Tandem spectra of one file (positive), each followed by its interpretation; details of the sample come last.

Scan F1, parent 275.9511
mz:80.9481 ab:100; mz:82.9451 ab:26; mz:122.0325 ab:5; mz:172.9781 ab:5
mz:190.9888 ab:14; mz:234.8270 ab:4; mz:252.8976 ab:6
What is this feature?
No confident match or formula. RT = 0.6 min

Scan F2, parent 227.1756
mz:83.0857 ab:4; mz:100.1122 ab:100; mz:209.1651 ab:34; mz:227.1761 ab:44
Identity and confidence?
Composition C12H23N2O2+; not identified further. RT = 0.8 min.
Annotated peaks: 227.1761 precursor | 209.1651 C12H21N2O+ (H2O lost) | 100.1122 C6H14N+ (C6H9NO2 lost) | 83.0857 C6H11+ (C6H12N2O2 lost)

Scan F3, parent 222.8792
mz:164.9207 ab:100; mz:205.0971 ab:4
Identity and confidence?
Unassigned. RT = 0.7 min

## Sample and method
Source given for the study: Ocean Environmental Samples
Acquired on: Q Exactive
Method: Q Exactive
Title: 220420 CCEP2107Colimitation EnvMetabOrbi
